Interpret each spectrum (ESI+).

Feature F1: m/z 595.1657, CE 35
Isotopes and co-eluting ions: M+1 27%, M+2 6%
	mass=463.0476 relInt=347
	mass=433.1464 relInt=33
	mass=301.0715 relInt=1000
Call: Ion formula C27H31O15+; adduct and structure open. Retention time: 46.3 min.
Chance of each structure: Peonidin 3-O-sambubioside, COc1cc(-c2[o+]c3cc(O)cc(O)c3cc2OC2OC(CO)C(O)C(O)C2OC2OCC(O)C(O)C2O)ccc1O as [M]+ (5%); COc1cc(-c2[o+]c3cc(O)cc(O)c3cc2OC2OC(CO)C(OC3OC(CO)C(O)C3O)C(O)C2O)ccc1O as [M]+ (4%); COc1ccc(-c2cc(=O)c3c(O)cc(OC4OC(CO)C(OC5OCC(O)C(O)C5O)C(O)C4O)cc3o2)cc1O as [M+H]+ (3%); COc1cc(-c2[o+]c3cc(O)cc(O)c3cc2OC2OC(CO)C(OC3OCC(O)C(O)C3O)C(O)C2O)ccc1O as [M]+ (3%); something else (85%)
Peaks: 301.0715: C16H13O6+

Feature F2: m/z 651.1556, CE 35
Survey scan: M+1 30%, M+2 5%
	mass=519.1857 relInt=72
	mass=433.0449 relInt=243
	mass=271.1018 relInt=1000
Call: Level 4: C29H30O17 | [M+H]+. Retention time: 47.2 min.
Peaks: 271.1018: C9H19O9+; 433.0449: C12H17O17+; 519.1857: C26H31O11+

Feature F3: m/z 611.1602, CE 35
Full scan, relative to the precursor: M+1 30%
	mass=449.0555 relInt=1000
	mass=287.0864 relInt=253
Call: Ion formula C27H31O16+; adduct and structure open. Retention time: 36.5 min.
Peaks: 449.0555: C16H17O15+

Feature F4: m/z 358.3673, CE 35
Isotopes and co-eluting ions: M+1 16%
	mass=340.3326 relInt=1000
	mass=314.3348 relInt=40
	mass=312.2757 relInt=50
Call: Ion formula C22H48NO2+; adduct and structure open. Retention time: 61.9 min.
Chance of each structure: behenic-acid, CCCCCCCCCCCCCCCCCCCCCC(=O)O as [M+NH4]+ (26%); Butyl stearate, CCCCCCCCCCCCCCCCCC(=O)OCCCC as [M+NH4]+ (9%); 2-hexadecoxyethyl-(2-hydroxyethyl)-dimethylazanium, CCCCCCCCCCCCCCCCOCC[N+](C)(C)CCO as [M]+ (3%); something else (62%)

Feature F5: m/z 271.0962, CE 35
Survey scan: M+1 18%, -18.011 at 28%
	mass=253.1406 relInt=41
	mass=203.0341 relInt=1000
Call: Ion formula C16H15O4+; adduct and structure open. Retention time: 89.1 min.
Chance of each structure for C16H14O4 [M+H]+: Imperatorin, CC(C)=CCOc1c2occc2cc2ccc(=O)oc12 (10%); isoimperatorin, CC(C)=CCOc1c2ccoc2cc2oc(=O)ccc12 (10%); something else (80%)
Peaks: 203.0341: C11H7O4+

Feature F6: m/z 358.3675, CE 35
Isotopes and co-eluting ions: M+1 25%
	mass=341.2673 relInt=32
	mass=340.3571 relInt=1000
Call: Ion formula C22H48NO2+; adduct and structure open. Retention time: 70.8 min.
Peaks: 340.3571: C22H46NO+

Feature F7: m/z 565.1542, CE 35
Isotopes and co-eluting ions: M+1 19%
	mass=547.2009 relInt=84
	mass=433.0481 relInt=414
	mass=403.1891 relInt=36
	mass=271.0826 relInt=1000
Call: Best formula C20H21FN10O9 as [M+H]+; not identified further. Retention time: 62.7 min.
Peaks: 433.0481: C14H9N8O9+

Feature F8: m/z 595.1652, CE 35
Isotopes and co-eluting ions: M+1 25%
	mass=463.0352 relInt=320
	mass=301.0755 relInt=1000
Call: Ion formula C27H31O15+; adduct and structure open. Retention time: 46.7 min.
Chance of each structure: Peonidin 3-O-sambubioside, COc1cc(-c2[o+]c3cc(O)cc(O)c3cc2OC2OC(CO)C(O)C(O)C2OC2OCC(O)C(O)C2O)ccc1O as [M]+ (5%); COc1cc(-c2[o+]c3cc(O)cc(O)c3cc2OC2OC(CO)C(OC3OC(CO)C(O)C3O)C(O)C2O)ccc1O as [M]+ (4%); COc1ccc(-c2cc(=O)c3c(O)cc(OC4OC(CO)C(OC5OCC(O)C(O)C5O)C(O)C4O)cc3o2)cc1O as [M+H]+ (3%); COc1cc(-c2[o+]c3cc(O)cc(O)c3cc2OC2OC(CO)C(OC3OCC(O)C(O)C3O)C(O)C2O)ccc1O as [M]+ (3%); something else (85%)
Peaks: 301.0755: C9H17O11+

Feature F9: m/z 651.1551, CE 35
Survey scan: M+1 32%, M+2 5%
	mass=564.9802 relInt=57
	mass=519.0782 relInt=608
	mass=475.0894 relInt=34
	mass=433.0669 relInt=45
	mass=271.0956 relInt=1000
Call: Level 4: C29H30O17 | [M+H]+. Retention time: 53.0 min.
Peaks: 271.0956: C16H15O4+; 519.0782: C23H19O14+

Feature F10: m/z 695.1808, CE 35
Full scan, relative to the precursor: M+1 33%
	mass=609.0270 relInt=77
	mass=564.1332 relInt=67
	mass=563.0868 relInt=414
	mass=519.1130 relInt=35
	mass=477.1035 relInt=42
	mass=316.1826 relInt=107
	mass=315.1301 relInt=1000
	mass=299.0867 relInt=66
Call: Formula C31H34O18 ([M+H]+), rings plus double bonds: 15. No structure assigned. Retention time: 52.3 min.
Peaks: 315.1301: C11H23O10+; 316.1826: C23H24O+•; 477.1035: C22H21O12+; 563.0868: C21H23O18+

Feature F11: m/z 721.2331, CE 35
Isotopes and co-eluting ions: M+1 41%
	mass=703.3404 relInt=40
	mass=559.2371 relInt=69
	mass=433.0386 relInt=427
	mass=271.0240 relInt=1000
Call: Best formula C34H40O17 as [M+H]+; not identified further. Retention time: 52.6 min.
Peaks: 433.0386: C19H13O12+

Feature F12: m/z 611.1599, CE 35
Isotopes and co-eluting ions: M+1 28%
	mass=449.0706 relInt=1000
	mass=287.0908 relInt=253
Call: Ion formula C27H31O16+; adduct and structure open. Retention time: 36.4 min.
Peaks: 287.0908: C16H15O5+; 449.0706: C20H17O12+

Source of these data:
Listed for the study as a whole: Petroselinum crispum, blank sample
MS platform: LTQ-FT (Thermo Fisher Scientific)
Run details: organism: Petroselinum crispum; cultivar: Paramount; treatment: greenhouse grown, 15N labeled; tissue: shoot
Data set: LC-MS analysis of parsley
